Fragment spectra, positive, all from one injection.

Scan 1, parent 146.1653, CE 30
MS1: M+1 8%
(58.0657, 0.049)(C3H8N+ loss of C4H12N2) (72.0809, 1.000)(C4H10N+ from *CCCCN) (75.0919, 0.058)(C3H11N2+ loss of C4H9N) (82.0650, 0.035) (98.0605, 0.034) (112.1122, 0.238) (129.1382, 0.058)(C7H17N2+ loss of NH3) (146.1658, 0.106)(C7H20N3+ (precursor))
Assignment: Neutral formula C7H19N3 ([M+H]+); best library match spermidine, SMILES NCCCCNCCCN. (Organic nitrogen compounds / Organonitrogen compounds). Eluted at 10.9 min.

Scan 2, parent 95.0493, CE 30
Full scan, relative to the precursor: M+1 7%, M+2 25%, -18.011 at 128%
(53.0389, 0.043)(C4H5+ loss of C2H2O) (67.0546, 0.062)(C5H7+ loss of CO) (92.9708, 0.040) (95.0494, 1.000)(C6H7O+ (precursor))
Assignment: The ion is C6H7O+. May be an in-source fragment. Confidence 1.00. Eluted at 10.9 min.

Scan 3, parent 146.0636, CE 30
(55.0545, 0.054)(C4H7+ loss of C2H5NOS) (58.0652, 0.041)(C3H8N+ loss of C3H4OS) (61.0109, 0.046)(C2H5S+ loss of C4H7NO) (72.0809, 1.000)(C4H10N+ loss of C2H2OS) (75.0916, 0.042) (112.1122, 0.286) (129.1383, 0.155) (137.0667, 0.032) (139.9515, 0.031) (146.0638, 0.057)(C6H12NOS+ (precursor))
Assignment: C6H12NOS+; most likely C6H11NOS as [M+H]+. No structure assigned. Confidence 0.91. Eluted at 10.9 min.
Possible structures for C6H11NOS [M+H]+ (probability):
  2-propan-2-yl-1,3-thiazolidin-4-one, CC(C)C1NC(=O)CS1: 0.12
  6,6-dimethylthiomorpholin-3-one, CC1(C)CNC(=O)CS1: 0.05
  2-propyl-1,3-thiazolidin-4-one, CCCC1NC(=O)CS1: 0.04
  none of these: 0.79

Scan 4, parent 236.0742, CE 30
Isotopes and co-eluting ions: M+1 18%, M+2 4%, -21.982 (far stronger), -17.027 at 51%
(55.9358, 0.059) (141.0006, 0.229)(C6H5O2S+ loss of C6H9N) (219.0479, 1.000)(C12H11O2S+ loss of NH3)
Assignment: The ion is C12H14NO2S+. Confidence 1.00. Eluted at 10.9 min.

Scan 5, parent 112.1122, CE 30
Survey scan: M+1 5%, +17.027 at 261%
(65.9620, 0.011) (70.0652, 0.018)(C4H8N+ loss of C3H6) (84.0809, 0.348)(C5H10N+ loss of C2H4) (107.0008, 0.021) (112.1121, 1.000)(C7H14N+ (precursor))
Assignment: The ion is C7H14N+. May be an in-source fragment. Confidence 1.00. Eluted at 10.9 min.

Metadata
Species: Arabidopsis thaliana
MS platform: Thermo Q Exactive HF hybrid Orbitrap
Sample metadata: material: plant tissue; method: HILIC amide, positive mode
Dataset: Arabidopsis Nit1 knockout metabolomics
Repository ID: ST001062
